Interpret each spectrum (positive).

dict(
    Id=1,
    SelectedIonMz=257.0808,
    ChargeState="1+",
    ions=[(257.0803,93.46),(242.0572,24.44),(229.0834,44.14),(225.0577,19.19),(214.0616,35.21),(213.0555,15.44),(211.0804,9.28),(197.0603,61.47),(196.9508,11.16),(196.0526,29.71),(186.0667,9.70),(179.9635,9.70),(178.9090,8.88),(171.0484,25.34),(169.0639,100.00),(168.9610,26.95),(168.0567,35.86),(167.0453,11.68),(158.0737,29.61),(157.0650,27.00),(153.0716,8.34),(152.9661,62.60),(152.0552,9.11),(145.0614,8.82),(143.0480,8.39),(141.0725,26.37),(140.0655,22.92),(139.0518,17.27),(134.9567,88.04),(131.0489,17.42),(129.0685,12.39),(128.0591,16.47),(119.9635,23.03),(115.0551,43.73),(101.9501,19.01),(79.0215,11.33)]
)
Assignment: Composition C15H13O4+; not identified further. Elutes at 2.7 min.

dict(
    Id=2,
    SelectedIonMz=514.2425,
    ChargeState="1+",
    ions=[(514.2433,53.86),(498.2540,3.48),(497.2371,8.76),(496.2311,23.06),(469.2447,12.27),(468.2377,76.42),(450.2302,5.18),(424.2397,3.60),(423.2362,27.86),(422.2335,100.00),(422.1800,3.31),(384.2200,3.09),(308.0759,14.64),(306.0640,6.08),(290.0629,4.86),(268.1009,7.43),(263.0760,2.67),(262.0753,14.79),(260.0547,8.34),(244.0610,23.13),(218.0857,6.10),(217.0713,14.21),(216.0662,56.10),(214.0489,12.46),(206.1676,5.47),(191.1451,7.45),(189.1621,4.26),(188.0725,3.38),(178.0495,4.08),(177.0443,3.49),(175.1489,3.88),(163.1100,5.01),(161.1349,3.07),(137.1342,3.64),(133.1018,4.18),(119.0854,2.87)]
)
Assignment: Fragment formulas: 496.2311 C28H34NO7+, 468.2377 C27H34NO6+, 422.2335 C26H32NO4+, 308.0759 C14H14NO7+, 244.0610 C13H10NO4+, 216.0662 C12H10NO3+. C28H36NO8+; most likely C28H35NO8 as [M+H]+. No structure assigned. Class: Carboxylic acids and derivatives. Elutes at 3.1 min.
Chance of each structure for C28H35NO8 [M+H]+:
CC1CCC2C(C)(C)C(=O)CCC2(C)C12Cc1c(O)cc3c(c1O2)CN(C(CCC(=O)O)C(=O)O)C3=O 0.44
CC1CCC2C(C)(C)C(=O)CCC2(C)C12Cc1c(cc3c(c1O)CN(C(CCC(=O)O)C(=O)O)C3=O)O2 (in silico) 0.05
none of these 0.51

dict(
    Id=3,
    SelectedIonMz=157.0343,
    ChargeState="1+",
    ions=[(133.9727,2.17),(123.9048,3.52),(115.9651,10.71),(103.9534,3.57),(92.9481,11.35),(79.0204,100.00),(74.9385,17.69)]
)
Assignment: Composition C4H13O2S2+; not identified further. Elutes at 6.1 min.

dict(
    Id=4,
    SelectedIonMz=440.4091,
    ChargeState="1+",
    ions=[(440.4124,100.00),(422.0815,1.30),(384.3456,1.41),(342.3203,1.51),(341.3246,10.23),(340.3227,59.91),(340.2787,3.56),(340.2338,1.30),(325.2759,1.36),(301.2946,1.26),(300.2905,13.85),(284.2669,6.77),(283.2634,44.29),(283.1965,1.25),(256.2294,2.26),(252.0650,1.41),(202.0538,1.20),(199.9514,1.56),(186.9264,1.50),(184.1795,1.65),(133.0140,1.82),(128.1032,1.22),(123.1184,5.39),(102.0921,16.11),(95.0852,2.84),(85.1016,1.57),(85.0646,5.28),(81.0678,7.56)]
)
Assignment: Peaks explained: 340.3227 C21H42NO2+, 300.2905 C18H38NO2+, 283.2634 C18H35O2+, 123.1184 C9H15+, 102.0921 C5H12NO+, 85.0646 C5H9O+. C27H54NO3+; most likely C27H53NO3 as [M+H]+. No structure assigned. Elutes at 4.0 min.
Chance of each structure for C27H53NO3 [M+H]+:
CCCCCCCCCCCCCCCC(=O)OCCN1C(C)(C)CC(O)CC1(C)C (in silico) 0.20
none of these 0.80

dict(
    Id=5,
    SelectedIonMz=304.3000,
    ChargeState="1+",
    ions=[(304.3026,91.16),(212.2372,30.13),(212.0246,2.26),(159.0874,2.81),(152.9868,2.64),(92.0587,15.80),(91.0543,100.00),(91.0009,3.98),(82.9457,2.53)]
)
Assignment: Fragment formulas: 212.2372 C14H30N+, 91.0543 C7H7+. [M]+ of C21H38N: Benzododecinium, CCCCCCCCCCCC[N+](C)(C)Cc1ccccc1, or an isomer much like it. Class: Benzene and substituted derivatives. Elutes at 7.7 min.
Chance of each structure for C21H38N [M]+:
Benzododecinium, CCCCCCCCCCCC[N+](C)(C)Cc1ccccc1 0.47
none of these 0.53

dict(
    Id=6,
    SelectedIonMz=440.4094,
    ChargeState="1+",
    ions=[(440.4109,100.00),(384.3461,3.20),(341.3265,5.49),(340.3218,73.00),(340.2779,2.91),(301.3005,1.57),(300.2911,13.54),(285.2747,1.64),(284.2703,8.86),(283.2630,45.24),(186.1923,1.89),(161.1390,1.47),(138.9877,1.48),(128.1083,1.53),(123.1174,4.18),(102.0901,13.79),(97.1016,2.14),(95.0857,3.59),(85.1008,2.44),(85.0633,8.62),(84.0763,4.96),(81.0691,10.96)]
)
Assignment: Main product ions: 340.3218 C21H42NO2+, 283.2630 C18H35O2+. C27H54NO3+; most likely C27H53NO3 as [M+H]+. No structure assigned. Elutes at 4.1 min.
Chance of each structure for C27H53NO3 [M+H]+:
CCCCCCCCCCCCCCCC(=O)OCCN1C(C)(C)CC(O)CC1(C)C (in silico) 0.20
none of these 0.80

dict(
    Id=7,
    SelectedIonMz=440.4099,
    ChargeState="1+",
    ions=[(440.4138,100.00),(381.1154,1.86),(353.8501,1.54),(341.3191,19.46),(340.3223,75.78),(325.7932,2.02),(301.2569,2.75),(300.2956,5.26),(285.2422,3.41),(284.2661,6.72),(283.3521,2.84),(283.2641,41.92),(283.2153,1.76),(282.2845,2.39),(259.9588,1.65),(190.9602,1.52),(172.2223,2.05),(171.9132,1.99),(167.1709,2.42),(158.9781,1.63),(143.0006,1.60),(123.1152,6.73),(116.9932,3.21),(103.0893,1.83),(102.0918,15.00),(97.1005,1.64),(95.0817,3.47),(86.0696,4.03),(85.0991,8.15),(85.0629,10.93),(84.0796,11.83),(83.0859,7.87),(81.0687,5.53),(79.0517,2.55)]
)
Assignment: C27H54NO3+; most likely C27H53NO3 as [M+H]+. No structure assigned. Elutes at 4.1 min.
Chance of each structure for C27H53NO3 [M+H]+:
CCCCCCCCCCCCCCCC(=O)OCCN1C(C)(C)CC(O)CC1(C)C (in silico) 0.20
none of these 0.80

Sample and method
MS platform: Maxis II HD Bruker q-TOF
Run type: standard
Title: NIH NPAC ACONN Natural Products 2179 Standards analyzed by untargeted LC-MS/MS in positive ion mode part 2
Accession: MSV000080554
